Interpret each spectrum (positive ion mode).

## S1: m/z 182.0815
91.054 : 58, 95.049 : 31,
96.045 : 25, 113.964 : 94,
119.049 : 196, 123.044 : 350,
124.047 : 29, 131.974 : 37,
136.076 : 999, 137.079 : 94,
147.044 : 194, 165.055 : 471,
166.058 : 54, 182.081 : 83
Neutral formula C9H11NO3 ([M+H]+); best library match Tyrosine, SMILES NC(Cc1ccc(O)cc1)C(=O)O. Class: Organic acids and derivatives > Carboxylic acids and derivatives. Retention time: 0.4 min.
Peak assignments: 91.054 C7H7+ (loss of C2H5NO3) | 95.049 C6H7O+ (loss of C3H5NO2) | 119.049 C8H7O+ (loss of CH5NO2) | 123.044 C7H7O2+ (loss of C2H5NO) | 136.076 C8H10NO+ (loss of CH2O2) | 147.044 C9H7O2+ (loss of H2O + NH3) | 165.055 C9H9O3+ (loss of NH3) | 182.081 C9H12NO3+ (precursor)

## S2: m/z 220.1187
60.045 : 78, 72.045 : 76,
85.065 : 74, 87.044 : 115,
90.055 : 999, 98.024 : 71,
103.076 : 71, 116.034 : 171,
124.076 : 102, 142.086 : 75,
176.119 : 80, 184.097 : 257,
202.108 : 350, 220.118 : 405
Neutral formula C9H17NO5 ([M+H]+); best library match pantothenic acid, SMILES CC(C)(CO)C(O)C(=O)NCCC(=O)O. Class: Organic oxygen compounds > Organooxygen compounds. Retention time: 0.6 min.
Peak assignments: 72.045 C3H6NO+ (loss of C6H12O4) | 85.065 C5H9O+ (loss of C4H9NO4) | 90.055 C3H8NO2+ (loss of C6H10O3) | 98.024 C4H4NO2+ (loss of C5H14O3) | 103.076 C5H11O2+ from *C(O)C(C)(C)CO | 116.034 C4H6NO3+ from *C(=O)NCCC(=O)O | 124.076 C7H10NO+ (loss of C2H8O4) | 142.086 C7H12NO2+ (loss of C2H6O3) | 184.097 C9H14NO3+ (loss of 2 H2O) | 202.108 C9H16NO4+ (loss of H2O) | 220.118 C9H18NO5+ (precursor)

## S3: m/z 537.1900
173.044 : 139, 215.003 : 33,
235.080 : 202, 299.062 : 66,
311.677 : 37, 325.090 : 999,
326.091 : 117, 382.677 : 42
Unassigned. Retention time: 0.5 min.

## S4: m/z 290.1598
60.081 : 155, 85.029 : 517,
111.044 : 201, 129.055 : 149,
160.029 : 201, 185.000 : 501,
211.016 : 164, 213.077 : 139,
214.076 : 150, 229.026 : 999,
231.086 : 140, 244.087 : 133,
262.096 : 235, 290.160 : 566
[M+H]+ of CAR 6:1;O2, C13H23NO6 (rule-based lipid annotation). Retention time: 0.6 min.
Peak assignments: 60.081 C3H10N+ | 85.029 C4H5O2+ | 111.044 C6H7O2+ (loss of C7H17NO4) | 129.055 C6H9O3+ (loss of C7H15NO3) | 213.077 C10H13O5+ (loss of C3H11NO) | 231.086 C10H15O6+ (loss of C3H9N) | 290.160 C13H24NO6+ (precursor)

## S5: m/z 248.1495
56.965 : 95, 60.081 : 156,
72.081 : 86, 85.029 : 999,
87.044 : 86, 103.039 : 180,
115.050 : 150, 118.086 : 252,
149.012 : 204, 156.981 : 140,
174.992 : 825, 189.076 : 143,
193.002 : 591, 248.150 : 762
Fragments are those of a acylcarnitine. Mass fits CAR 4:0;O, C11H21NO5, as [M+H]+. Retention time: 0.4 min.
Peak assignments: 60.081 C3H10N+ (loss of C8H12O5) | 72.081 C4H10N+ (loss of C7H12O5) | 85.029 C4H5O2+ (loss of C7H17NO3) | 87.044 C4H7O2+ (loss of C7H15NO3) | 103.039 C4H7O3+ (loss of C7H15NO2) | 118.086 C5H12NO2+ (loss of C6H10O3) | 189.076 C8H13O5+ (loss of C3H9N) | 248.150 C11H22NO5+ (precursor)

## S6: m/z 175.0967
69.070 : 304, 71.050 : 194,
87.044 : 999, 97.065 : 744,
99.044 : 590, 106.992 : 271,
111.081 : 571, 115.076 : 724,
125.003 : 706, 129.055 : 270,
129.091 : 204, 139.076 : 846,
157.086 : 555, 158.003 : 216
The ion is C8H15O4+. Retention time: 0.6 min.
Peak assignments: 69.070 C5H9+ (loss of C3H6O4) | 71.050 C4H7O+ (loss of C4H8O3) | 87.044 C4H7O2+ (loss of C4H8O2) | 97.065 C6H9O+ (loss of C2H6O3) | 99.044 C5H7O2+ (loss of C3H8O2) | 111.081 C7H11O+ (loss of CH2O2 + H2O) | 115.076 C6H11O2+ (loss of C2H4O2) | 129.055 C6H9O3+ (loss of C2H6O) | 129.091 C7H13O2+ (loss of CH2O2) | 139.076 C8H11O2+ (loss of 2 H2O) | 157.086 C8H13O3+ (loss of H2O)

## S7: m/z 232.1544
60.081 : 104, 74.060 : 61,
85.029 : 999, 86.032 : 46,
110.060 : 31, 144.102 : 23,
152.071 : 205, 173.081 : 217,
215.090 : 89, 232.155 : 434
CAR 4:0, C11H21NO4, [M+H]+ (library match). (acylcarnitine). Retention time: 0.6 min.
Peak assignments: 60.081 C3H10N+ (loss of C8H12O4) | 85.029 C4H5O2+ (loss of C7H17NO2) | 144.102 C7H14NO2+ (loss of C4H8O2) | 173.081 C8H13O4+ (loss of C3H9N) | 232.155 C11H22NO4+ (precursor)

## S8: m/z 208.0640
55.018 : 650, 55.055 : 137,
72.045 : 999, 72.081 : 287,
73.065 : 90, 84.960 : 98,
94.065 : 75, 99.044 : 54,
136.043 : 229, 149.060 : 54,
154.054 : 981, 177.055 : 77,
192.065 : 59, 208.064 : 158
Putatively 2-Acrylamido-2-methyl-1-propanesulfonic acid (C7H13NO4S, [M+H]+): C=CC(=O)NC(C)(C)CS(=O)(=O)O. Retention time: 0.5 min.
Peak assignments: 55.018 C3H3O+ (loss of C4H11NO3S) | 55.055 C4H7+ (loss of C3H7NO4S) | 72.045 C3H6NO+ (loss of C4H8O3S) | 72.081 C4H10N+ (loss of C3H4O4S) | 73.065 C4H9O+ (loss of C3H5NO3S) | 136.043 C4H10NO2S+ (loss of C3H4O2) | 154.054 C4H12NO3S+ from *NC(C)(C)CS(=O)(=O)O | 208.064 C7H14NO4S+ (precursor)

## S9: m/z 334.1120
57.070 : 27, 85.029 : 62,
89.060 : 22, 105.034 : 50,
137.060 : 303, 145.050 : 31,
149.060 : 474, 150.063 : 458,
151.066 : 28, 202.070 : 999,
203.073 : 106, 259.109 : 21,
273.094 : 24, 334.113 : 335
Likely formula C12H17N5O5 ([M+Na]+, ion C12H17N5NaO5+). Likely class: Purine nucleosides. Retention time: 0.7 min.
Structure candidates for C12H17N5O5 [M+Na]+, most likely first: N2,N2-Dimethylguanosine, CN(C)c1nc2c(ncn2C2OC(CO)C(O)C2O)c(=O)[nH]1, p=0.30 | CCNc1nc2c(ncn2C2OC(CO)C(O)C2O)c(=O)[nH]1, p=0.04 | not listed, p=0.66
Peak assignments: 85.029 C4H5O2+ | 105.034 C7H5O+ | 137.060 C8H9O2+ (loss of C4H8N5NaO3) | 149.060 C9H9O2+ (loss of C3H8N5NaO3) | 202.070 C7H9N5NaO+ (loss of C5H8O4) | 334.113 C12H17N5NaO5+ (precursor)

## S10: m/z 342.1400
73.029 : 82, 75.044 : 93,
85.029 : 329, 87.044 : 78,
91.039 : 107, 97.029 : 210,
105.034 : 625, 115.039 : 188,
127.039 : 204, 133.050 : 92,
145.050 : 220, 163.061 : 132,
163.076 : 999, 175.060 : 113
Likely formula C12H20O10 ([M+NH4]+, ion C12H24NO10+). Retention time: 0.4 min.
Peak assignments: 73.029 C3H5O2+ | 75.044 C3H7O2+ | 85.029 C4H5O2+ | 87.044 C4H7O2+ | 91.039 C3H7O3+ | 97.029 C5H5O2+ | 105.034 C7H5O+ | 115.039 C5H7O3+ | 127.039 C6H7O3+ | 133.050 C5H9O4+ | 145.050 C6H9O4+ (loss of C6H15NO6) | 163.061 C6H11O5+ (loss of C6H13NO5) | 163.076 C10H11O2+ (loss of C2H13NO8) | 175.060 C7H11O5+ (loss of C5H13NO5)

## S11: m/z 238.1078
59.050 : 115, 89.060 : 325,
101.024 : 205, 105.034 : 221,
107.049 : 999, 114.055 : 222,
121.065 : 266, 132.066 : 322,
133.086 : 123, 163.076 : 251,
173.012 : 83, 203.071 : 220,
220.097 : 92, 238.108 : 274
The ion is C12H16NO4+. Retention time: 0.5 min.
Peak assignments: 59.050 C3H7O+ (loss of C9H9NO3) | 89.060 C4H9O2+ (loss of C8H7NO2) | 101.024 C4H5O3+ (loss of C8H11NO) | 105.034 C7H5O+ (loss of C5H11NO3) | 107.049 C7H7O+ (loss of C5H9NO3) | 114.055 C5H8NO2+ (loss of C7H8O2) | 121.065 C8H9O+ (loss of C4H7NO3) | 132.066 C5H10NO3+ (loss of C7H6O) | 133.086 C6H13O3+ (loss of C6H3NO) | 163.076 C10H11O2+ (loss of C2H5NO2) | 203.071 C12H11O3+ (loss of H2O + NH3) | 220.097 C12H14NO3+ (loss of H2O) | 238.108 C12H16NO4+ (precursor)

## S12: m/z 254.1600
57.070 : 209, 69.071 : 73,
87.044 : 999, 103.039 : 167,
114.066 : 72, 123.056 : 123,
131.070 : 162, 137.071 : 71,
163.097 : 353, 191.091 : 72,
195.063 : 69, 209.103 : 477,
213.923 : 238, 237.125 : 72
Likely formula C10H20O6 ([M+NH4]+, ion C10H24NO6+). Retention time: 0.6 min.
Peak assignments: 57.070 C4H9+ (loss of C6H15NO6) | 69.071 C5H9+ (loss of C5H15NO6) | 87.044 C4H7O2+ (loss of C6H17NO4) | 103.039 C4H7O3+ (loss of C6H17NO3) | 131.070 C6H11O3+ (loss of C4H13NO3) | 163.097 C7H15O4+ (loss of C3H9NO2) | 191.091 C8H15O5+ (loss of C2H9NO) | 209.103 C8H17O6+ (loss of C2H7N)

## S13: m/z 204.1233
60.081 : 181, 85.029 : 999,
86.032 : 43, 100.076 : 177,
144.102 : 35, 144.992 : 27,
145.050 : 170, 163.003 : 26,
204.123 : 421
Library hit: Acetylcarnitine; C9H18NO4; [M]+; CC(=O)OC(CC(=O)O)C[N+](C)(C)C. In shorthand, CAR 2:0. (Lipids and lipid-like molecules / Fatty Acyls). Retention time: 0.3 min.
Peak assignments: 60.081 C3H10N+ protonated trimethylamine | 85.029 C4H5O2+ acylcarnitine marker | 144.102 C7H14NO2+ (loss of C2H4O2) | 145.050 C6H9O4+ from *CC(CC(=O)O)OC(C)=O | 204.123 C9H18NO4+ (precursor)

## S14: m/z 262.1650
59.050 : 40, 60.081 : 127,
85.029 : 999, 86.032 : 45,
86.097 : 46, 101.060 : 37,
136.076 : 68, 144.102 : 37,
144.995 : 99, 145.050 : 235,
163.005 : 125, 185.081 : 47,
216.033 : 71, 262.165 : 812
acylcarnitine; CAR 5:0;O; C12H23NO5; [M+H]+. Retention time: 0.4 min.
Peak assignments: 60.081 C3H10N+ | 85.029 C4H5O2+ (loss of C8H19NO3) | 86.097 C5H12N+ (loss of C7H12O5) | 136.076 C8H10NO+ (loss of C4H14O4) | 145.050 C6H9O4+ (loss of C6H15NO) | 185.081 C9H13O4+ (loss of C3H11NO) | 262.165 C12H24NO5+ (precursor)

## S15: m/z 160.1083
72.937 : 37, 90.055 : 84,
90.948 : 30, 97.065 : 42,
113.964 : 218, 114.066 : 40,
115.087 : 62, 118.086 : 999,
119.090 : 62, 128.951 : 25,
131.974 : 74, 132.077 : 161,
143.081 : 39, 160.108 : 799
Likely formula C6H13N3O2 ([M+H]+, ion C6H14N3O2+). Retention time: 0.4 min.
Structure candidates for C6H13N3O2 [M+H]+, most likely first: ethyl 2-[carbamimidoyl(methyl)amino]acetate, CCOC(=O)CN(C)C(=N)N, p=0.42 | not listed, p=0.58
Peak assignments: 90.055 C3H8NO2+ (loss of C3H6N2) | 114.066 C4H8N3O+ (loss of C2H6O) | 115.087 C5H11N2O+ (loss of CH3NO) | 118.086 C5H12NO2+ (loss of CH2N2) | 132.077 C4H10N3O2+ (loss of C2H4) | 160.108 C6H14N3O2+ (precursor)

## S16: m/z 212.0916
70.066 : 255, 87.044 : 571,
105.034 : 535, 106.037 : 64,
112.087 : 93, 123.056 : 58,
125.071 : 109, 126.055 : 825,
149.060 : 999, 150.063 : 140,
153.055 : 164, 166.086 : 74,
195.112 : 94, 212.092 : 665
The ion is C10H14NO4+. Likely class: Pyridines and derivatives. Retention time: 0.4 min.
Structure candidates for C10H13NO4 [M+H]+, most likely first: 4-(3-hydroxy-2-methyl-4-oxo-1-pyridinyl)butanoic acid, Cc1c(O)c(=O)ccn1CCCC(=O)O, p=0.27 | not listed, p=0.73
Peak assignments: 70.066 C4H8N+ (loss of C6H6O4) | 87.044 C4H7O2+ (loss of C6H7NO2) | 105.034 C7H5O+ (loss of C3H9NO3) | 126.055 C6H8NO2+ (loss of C4H6O2) | 149.060 C9H9O2+ (loss of CH5NO2) | 153.055 C8H9O3+ (loss of C2H5NO) | 166.086 C9H12NO2+ (loss of CH2O2) | 212.092 C10H14NO4+ (precursor)

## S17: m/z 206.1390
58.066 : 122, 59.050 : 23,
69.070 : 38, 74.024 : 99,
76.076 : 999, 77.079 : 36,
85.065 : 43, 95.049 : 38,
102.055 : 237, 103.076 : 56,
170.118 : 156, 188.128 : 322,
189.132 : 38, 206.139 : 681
Dexpanthenol, C9H19NO4, [M+H]+, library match (level 2). SMILES CC(C)(CO)C(O)C(=O)NCCCO. Belongs to Lipids and lipid-like molecules / Fatty Acyls. Retention time: 0.6 min.
Peak assignments: 58.066 C3H8N+ (loss of C6H12O4) | 59.050 C3H7O+ (loss of C6H13NO3) | 69.070 C5H9+ (loss of C4H11NO4) | 74.024 C2H4NO2+ (loss of C7H16O2) | 76.076 C3H10NO+ (loss of C6H10O3) | 85.065 C5H9O+ (loss of C4H11NO3) | 95.049 C6H7O+ (loss of C3H13NO3) | 102.055 C4H8NO2+ from *C(=O)NCCCO | 103.076 C5H11O2+ from *C(O)C(C)(C)CO | 170.118 C9H16NO2+ (loss of 2 H2O) | 188.128 C9H18NO3+ (loss of H2O) | 206.139 C9H20NO4+ (precursor)

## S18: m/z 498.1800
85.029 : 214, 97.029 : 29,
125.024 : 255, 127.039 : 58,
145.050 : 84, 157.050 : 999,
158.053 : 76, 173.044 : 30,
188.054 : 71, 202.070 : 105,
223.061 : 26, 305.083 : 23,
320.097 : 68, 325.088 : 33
Likely formula C19H28O14 ([M+NH4]+, ion C19H32NO14+). Retention time: 0.5 min.
Structure candidates for C19H28O14 [M+NH4]+, most likely first: COc1cc(OC2OC(COC3OC(CO)C(O)C(O)C3O)C(O)C(O)C2O)cc(O)c1O (in silico), p=0.09 | COc1c(O)cc(OC2OC(COC3OC(CO)C(O)C(O)C3O)C(O)C(O)C2O)cc1O (in silico), p=0.04 | not listed, p=0.87
Peak assignments: 85.029 C4H5O2+ | 125.024 C6H5O3+ | 127.039 C6H7O3+ | 145.050 C6H9O4+ | 157.050 C7H9O4+ | 202.070 C8H12NO5+ | 320.097 C12H18NO9+ (loss of C7H14O5)

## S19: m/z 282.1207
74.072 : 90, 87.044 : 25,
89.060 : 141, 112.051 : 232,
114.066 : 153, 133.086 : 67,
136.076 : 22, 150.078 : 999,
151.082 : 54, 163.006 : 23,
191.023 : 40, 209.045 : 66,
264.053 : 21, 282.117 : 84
The ion is C11H16N5O4+. Likely class: Purine nucleosides. Retention time: 0.4 min.
Peak assignments: 89.060 C4H9O2+ (loss of C7H7N5O2) | 112.051 C4H6N3O+ (loss of C7H10N2O3) | 114.066 C4H8N3O+ (loss of C7H8N2O3) | 133.086 C6H13O3+ (loss of C5H3N5O) | 150.078 C6H8N5+ (loss of C5H8O4)

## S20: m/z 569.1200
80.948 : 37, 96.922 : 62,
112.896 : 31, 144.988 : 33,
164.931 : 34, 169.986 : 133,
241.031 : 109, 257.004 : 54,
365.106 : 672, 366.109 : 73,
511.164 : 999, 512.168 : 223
Unassigned. Retention time: 0.3 min.

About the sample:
Source: Homo sapiens
MS platform: Q Exactive
Study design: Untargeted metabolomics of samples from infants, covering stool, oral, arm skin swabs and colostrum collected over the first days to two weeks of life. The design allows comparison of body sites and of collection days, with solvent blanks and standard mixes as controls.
Run details: extract: ethanol-water (9:1); time: day 4; method: C18 reverse phase, positive ESI, Q Exactive; material: feces
Tags: SEED, untargeted metabolomics, fecal
